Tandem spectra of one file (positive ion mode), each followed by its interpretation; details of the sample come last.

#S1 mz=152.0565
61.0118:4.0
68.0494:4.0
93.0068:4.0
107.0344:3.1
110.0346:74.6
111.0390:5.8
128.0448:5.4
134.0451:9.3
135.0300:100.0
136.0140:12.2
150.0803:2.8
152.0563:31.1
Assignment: Composition C5H6N5O+; not identified further. Observed at 0.3 min.
Annotated peaks: m/z 110.0346 C4H4N3O+ (CH2N2 lost); m/z 134.0451 C5H4N5+ (H2O lost); m/z 135.0300 C5H3N4O+ (NH3 lost); m/z 152.0563 C5H6N5O+ precursor

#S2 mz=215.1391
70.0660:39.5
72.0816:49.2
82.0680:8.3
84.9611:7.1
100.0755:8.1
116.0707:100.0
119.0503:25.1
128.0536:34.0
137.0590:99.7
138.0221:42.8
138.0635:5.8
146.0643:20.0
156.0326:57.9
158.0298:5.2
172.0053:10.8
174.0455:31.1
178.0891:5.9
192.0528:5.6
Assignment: Ion C10H19N2O3+, likely [M+H]+ of C10H18N2O3; structure open. Likely class: Carboxylic acids and derivatives. Observed at 0.7 min.
Annotated peaks: m/z 70.0660 C4H8N+ (C6H11NO3 lost); m/z 72.0816 C4H10N+ (C6H9NO3 lost); m/z 100.0755 C5H10NO+ (C5H9NO2 lost); m/z 116.0707 C5H10NO2+ (C5H9NO lost); m/z 137.0590 C8H9O2+ (C2H10N2O lost)

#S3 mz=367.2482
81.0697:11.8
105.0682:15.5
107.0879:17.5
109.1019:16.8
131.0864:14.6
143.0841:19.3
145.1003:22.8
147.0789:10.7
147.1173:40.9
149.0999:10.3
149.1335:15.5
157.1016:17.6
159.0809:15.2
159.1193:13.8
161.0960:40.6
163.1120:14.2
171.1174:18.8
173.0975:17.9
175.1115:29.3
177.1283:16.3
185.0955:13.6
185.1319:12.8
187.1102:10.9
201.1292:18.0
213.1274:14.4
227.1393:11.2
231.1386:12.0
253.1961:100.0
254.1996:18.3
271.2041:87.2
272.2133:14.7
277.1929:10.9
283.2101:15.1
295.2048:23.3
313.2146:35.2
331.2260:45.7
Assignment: Composition C21H35O5+; not identified further. This ion alone may not settle the call. Observed at 4.4 min.
Annotated peaks: m/z 81.0697 C6H9+; m/z 109.1019 C8H13+; m/z 131.0864 C10H11+; m/z 145.1003 C11H13+; m/z 147.1173 C11H15+; m/z 157.1016 C12H13+; m/z 159.0809 C11H11O+; m/z 161.0960 C11H13O+; m/z 163.1120 C11H15O+; m/z 171.1174 C13H15+ (C8H20O5 lost); m/z 175.1115 C12H15O+ (C9H20O4 lost); m/z 177.1283 C12H17O+ (C9H18O4 lost); m/z 185.0955 C13H13O+ (C8H22O4 lost); m/z 185.1319 C14H17+ (C7H18O5 lost); m/z 253.1961 C19H25+ (C2H10O5 lost); m/z 272.2133 C19H28O+•; m/z 295.2048 C21H27O+ (H8O4 lost); m/z 331.2260 C21H31O3+ (2 H2O lost)

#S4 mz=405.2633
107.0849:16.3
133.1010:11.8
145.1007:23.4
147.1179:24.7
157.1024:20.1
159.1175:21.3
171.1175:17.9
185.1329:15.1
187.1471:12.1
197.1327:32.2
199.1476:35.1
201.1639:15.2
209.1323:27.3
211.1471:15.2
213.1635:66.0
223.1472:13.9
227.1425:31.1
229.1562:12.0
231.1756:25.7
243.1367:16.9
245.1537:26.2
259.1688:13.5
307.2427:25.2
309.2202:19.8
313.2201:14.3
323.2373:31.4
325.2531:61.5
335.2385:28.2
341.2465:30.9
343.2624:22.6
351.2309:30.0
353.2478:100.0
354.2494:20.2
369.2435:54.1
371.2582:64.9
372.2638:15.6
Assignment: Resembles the [M+H]+ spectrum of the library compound (COC(=O)CCC(C)C1CCC2C3C(O)CC4CC(O)CCC4(C)C3CC(=O)C12C, m/z 421.2949); the precursor differs by -CH4. Likely C24H36O5, observed as [M+H]+. The scaffold is a hypothesis. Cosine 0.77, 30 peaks. Observed at 4.5 min.
Annotated peaks: m/z 107.0849 C8H11+; m/z 133.1010 C10H13+; m/z 145.1007 C11H13+; m/z 159.1175 C12H15+; m/z 171.1175 C13H15+; m/z 185.1329 C14H17+; m/z 197.1327 C15H17+; m/z 199.1476 C15H19+; m/z 209.1323 C16H17+ (C8H20O5 lost); m/z 213.1635 C16H21+ (C8H16O5 lost); m/z 227.1425 C16H19O+ (C8H18O4 lost); m/z 245.1537 C16H21O2+ (C8H16O3 lost); m/z 307.2427 C23H31+ (CH6O5 lost); m/z 309.2202 C22H29O+ (C2H8O4 lost); m/z 325.2531 C23H33O+ (CH4O4 lost); m/z 343.2624 C23H35O2+ (CH2O3 lost); m/z 351.2309 C24H31O2+ (3 H2O lost); m/z 369.2435 C24H33O3+ (2 H2O lost)

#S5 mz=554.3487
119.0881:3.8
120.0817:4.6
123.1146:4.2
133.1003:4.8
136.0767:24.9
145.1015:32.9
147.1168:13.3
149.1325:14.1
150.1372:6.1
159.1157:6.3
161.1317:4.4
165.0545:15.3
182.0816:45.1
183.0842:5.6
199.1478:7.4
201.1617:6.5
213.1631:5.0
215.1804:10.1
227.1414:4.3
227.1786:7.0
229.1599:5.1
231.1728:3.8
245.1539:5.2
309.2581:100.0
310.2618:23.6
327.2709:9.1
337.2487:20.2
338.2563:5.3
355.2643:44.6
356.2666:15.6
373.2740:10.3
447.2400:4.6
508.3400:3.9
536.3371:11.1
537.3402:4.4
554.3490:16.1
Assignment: Ion C33H48NO6+, likely [M+H]+ of C33H47NO6; structure open. Observed at 5.4 min.
Possible structures for C33H47NO6 [M+H]+ (probability): CC(CCC(=O)NC(Cc1ccc(O)cc1)C(=O)O)C1CCC2C3CCC4CC(O)CCC4(C)C3CC(=O)C12C (in silico) (19%); none of these (81%)
Annotated peaks: m/z 120.0817 C8H10N+; m/z 133.1003 C10H13+; m/z 145.1015 C11H13+; m/z 147.1168 C11H15+; m/z 149.1325 C11H17+; m/z 161.1317 C12H17+; m/z 165.0545 C9H9O3+; m/z 182.0816 C9H12NO3+; m/z 199.1478 C15H19+; m/z 213.1631 C16H21+; m/z 227.1786 C17H23+; m/z 245.1539 C16H21O2+; m/z 309.2581 C23H33+; m/z 355.2643 C24H35O2+ (C9H13NO4 lost); m/z 373.2740 C24H37O3+ (C9H11NO3 lost); m/z 536.3371 C33H46NO5+ (H2O lost); m/z 554.3490 C33H48NO6+ precursor

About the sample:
Species: Acinonyx jubatus
Mass spectrometer: maXis
Preparation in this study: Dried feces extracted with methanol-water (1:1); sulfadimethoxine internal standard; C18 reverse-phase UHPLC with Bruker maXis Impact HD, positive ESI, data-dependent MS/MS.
Time: DAY 10
Treatment: diet change to new meat diet
Method: C18 positive ESI maXis
Health: healthy
Material: feces
Project: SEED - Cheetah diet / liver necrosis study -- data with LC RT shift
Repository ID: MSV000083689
